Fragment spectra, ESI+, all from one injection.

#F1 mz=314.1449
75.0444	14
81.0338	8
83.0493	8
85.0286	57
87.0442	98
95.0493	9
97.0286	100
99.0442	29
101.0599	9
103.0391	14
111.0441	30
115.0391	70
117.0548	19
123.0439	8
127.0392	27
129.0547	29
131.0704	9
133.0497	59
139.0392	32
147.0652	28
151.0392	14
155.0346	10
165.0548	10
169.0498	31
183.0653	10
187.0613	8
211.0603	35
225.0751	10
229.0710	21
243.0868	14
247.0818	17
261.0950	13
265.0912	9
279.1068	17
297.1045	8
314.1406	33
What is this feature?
Likely formula C11H20O9 ([M+NH4]+, ion C11H24NO9+). Class: Organooxygen compounds. Retention 0.8 min.
Peak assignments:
  265.0912: C10H17O8+ (CH7NO lost)
  247.0818: C10H15O7+ (CH9NO2 lost)
  243.0868: C11H15O6+ (H9NO3 lost)
  229.0710: C10H13O6+ (CH11NO3 lost)
  225.0751: C11H13O5+ (H11NO4 lost)
  211.0603: C10H11O5+
  187.0613: C8H11O5+
  183.0653: C9H11O4+
  169.0498: C8H9O4+
  165.0548: C9H9O3+
  155.0346: C7H7O4+
  151.0392: C8H7O3+
  147.0652: C6H11O4+
  139.0392: C7H7O3+
  133.0497: C5H9O4+
  131.0704: C6H11O3+
  129.0547: C6H9O3+
  127.0392: C6H7O3+
  123.0439: C7H7O2+
  117.0548: C5H9O3+
  115.0391: C5H7O3+
  111.0441: C6H7O2+
  103.0391: C4H7O3+
  101.0599: C5H9O2+
  99.0442: C5H7O2+
  97.0286: C5H5O2+
  95.0493: C6H7O+
  87.0442: C4H7O2+
  85.0286: C4H5O2+
  83.0493: C5H7O+
  81.0338: C5H5O+
  75.0444: C3H7O2+

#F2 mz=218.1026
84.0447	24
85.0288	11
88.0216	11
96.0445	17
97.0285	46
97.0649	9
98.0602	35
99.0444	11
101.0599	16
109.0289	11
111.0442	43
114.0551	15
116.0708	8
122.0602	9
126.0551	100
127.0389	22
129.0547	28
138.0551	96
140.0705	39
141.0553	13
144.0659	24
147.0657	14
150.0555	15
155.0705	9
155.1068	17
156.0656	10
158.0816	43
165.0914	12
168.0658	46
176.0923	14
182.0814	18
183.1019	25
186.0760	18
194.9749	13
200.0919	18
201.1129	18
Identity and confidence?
The ion is C9H16NO5+. Retention 0.9 min.
Peak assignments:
  200.0919: C9H14NO4+ (H2O lost)
  186.0760: C8H12NO4+ (CH4O lost)
  182.0814: C9H12NO3+ (2 H2O lost)
  176.0923: C7H14NO4+ (C2H2O lost)
  168.0658: C8H10NO3+ (CH6O2 lost)
  158.0816: C7H12NO3+ (C2H4O2 lost)
  156.0656: C7H10NO3+ (C2H6O2 lost)
  155.0705: C8H11O3+ (CH5NO2 lost)
  150.0555: C8H8NO2+ (CH8O3 lost)
  147.0657: C6H11O4+ (C3H5NO lost)
  144.0659: C6H10NO3+ (C3H6O2 lost)
  141.0553: C7H9O3+ (C2H7NO2 lost)
  140.0705: C7H10NO2+ (C2H6O3 lost)
  138.0551: C7H8NO2+ (C2H8O3 lost)
  129.0547: C6H9O3+ (C3H7NO2 lost)
  127.0389: C6H7O3+ (C3H9NO2 lost)
  126.0551: C6H8NO2+ (C3H8O3 lost)
  122.0602: C7H8NO+ (C2H8O4 lost)
  116.0708: C5H10NO2+
  114.0551: C5H8NO2+
  111.0442: C6H7O2+
  109.0289: C6H5O2+
  101.0599: C5H9O2+
  99.0444: C5H7O2+
  98.0602: C5H8NO+
  97.0649: C6H9O+
  97.0285: C5H5O2+
  96.0445: C5H6NO+
  85.0288: C4H5O2+
  84.0447: C4H6NO+

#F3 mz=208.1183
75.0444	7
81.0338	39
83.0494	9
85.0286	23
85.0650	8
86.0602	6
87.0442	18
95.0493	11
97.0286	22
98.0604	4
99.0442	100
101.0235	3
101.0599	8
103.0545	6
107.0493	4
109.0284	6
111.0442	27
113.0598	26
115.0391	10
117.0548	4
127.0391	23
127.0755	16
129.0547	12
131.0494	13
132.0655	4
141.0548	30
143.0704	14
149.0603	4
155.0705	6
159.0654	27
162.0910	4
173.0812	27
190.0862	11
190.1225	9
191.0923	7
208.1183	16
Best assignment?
Likely formula C8H14O5 ([M+NH4]+, ion C8H18NO5+). Retention 0.9 min.
Peak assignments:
  208.1183: C8H18NO5+ precursor
  191.0923: C8H15O5+ (NH3 lost)
  173.0812: C8H13O4+ (H2O + NH3 lost)
  159.0654: C7H11O4+ (CH7NO lost)
  155.0705: C8H11O3+ (2 H2O + NH3 lost)
  143.0704: C7H11O3+ (CH7NO2 lost)
  141.0548: C7H9O3+ (CH9NO2 lost)
  129.0547: C6H9O3+ (C2H9NO2 lost)
  127.0755: C7H11O2+ (CH7NO3 lost)
  127.0391: C6H7O3+ (C2H11NO2 lost)
  115.0391: C5H7O3+ (C3H11NO2 lost)
  113.0598: C6H9O2+ (C2H9NO3 lost)
  111.0442: C6H7O2+ (C2H11NO3 lost)
  109.0284: C6H5O2+ (C2H13NO3 lost)
  107.0493: C7H7O+
  101.0599: C5H9O2+
  99.0442: C5H7O2+
  97.0286: C5H5O2+
  95.0493: C6H7O+
  87.0442: C4H7O2+
  85.0650: C5H9O+
  85.0286: C4H5O2+
  83.0494: C5H7O+
  81.0338: C5H5O+
  75.0444: C3H7O2+

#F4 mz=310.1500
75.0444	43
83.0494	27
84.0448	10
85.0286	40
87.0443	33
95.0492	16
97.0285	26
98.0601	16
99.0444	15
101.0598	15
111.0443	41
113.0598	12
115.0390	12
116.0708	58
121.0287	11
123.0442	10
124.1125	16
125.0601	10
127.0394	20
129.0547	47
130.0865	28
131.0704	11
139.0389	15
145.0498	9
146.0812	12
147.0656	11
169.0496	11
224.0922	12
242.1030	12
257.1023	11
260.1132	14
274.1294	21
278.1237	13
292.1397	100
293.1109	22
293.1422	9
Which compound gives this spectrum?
Ion formula probably C12H24NO8+. Retention 0.9 min.
Peak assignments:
  292.1397: C12H22NO7+ (H2O lost)
  278.1237: C11H20NO7+ (CH4O lost)
  274.1294: C12H20NO6+ (2 H2O lost)
  260.1132: C11H18NO6+ (CH6O2 lost)
  257.1023: C12H17O6+ (2 H2O + NH3 lost)
  242.1030: C11H16NO5+ (CH8O3 lost)
  224.0922: C11H14NO4+ (CH10O4 lost)
  169.0496: C8H9O4+
  147.0656: C6H11O4+
  146.0812: C6H12NO3+
  145.0498: C6H9O4+
  139.0389: C7H7O3+
  131.0704: C6H11O3+
  130.0865: C6H12NO2+
  129.0547: C6H9O3+
  127.0394: C6H7O3+
  125.0601: C7H9O2+
  124.1125: C8H14N+
  123.0442: C7H7O2+
  121.0287: C7H5O2+
  116.0708: C5H10NO2+
  115.0390: C5H7O3+
  113.0598: C6H9O2+
  111.0443: C6H7O2+
  101.0598: C5H9O2+
  99.0444: C5H7O2+
  98.0601: C5H8NO+
  97.0285: C5H5O2+
  95.0492: C6H7O+
  87.0443: C4H7O2+
  85.0286: C4H5O2+
  84.0448: C4H6NO+
  83.0494: C5H7O+
  75.0444: C3H7O2+

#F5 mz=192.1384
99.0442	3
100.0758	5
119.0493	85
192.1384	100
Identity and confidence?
The ion is C12H18NO+. Class: Benzene and substituted derivatives. Retention 1.0 min.
Peak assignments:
  192.1384: C12H18NO+ precursor
  119.0493: C8H7O+ (C4H11N lost)
  100.0758: C5H10NO+ (C7H8 lost)

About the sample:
Source given for the study: environmental samples
Mass spectrometer: Q Exactive
Study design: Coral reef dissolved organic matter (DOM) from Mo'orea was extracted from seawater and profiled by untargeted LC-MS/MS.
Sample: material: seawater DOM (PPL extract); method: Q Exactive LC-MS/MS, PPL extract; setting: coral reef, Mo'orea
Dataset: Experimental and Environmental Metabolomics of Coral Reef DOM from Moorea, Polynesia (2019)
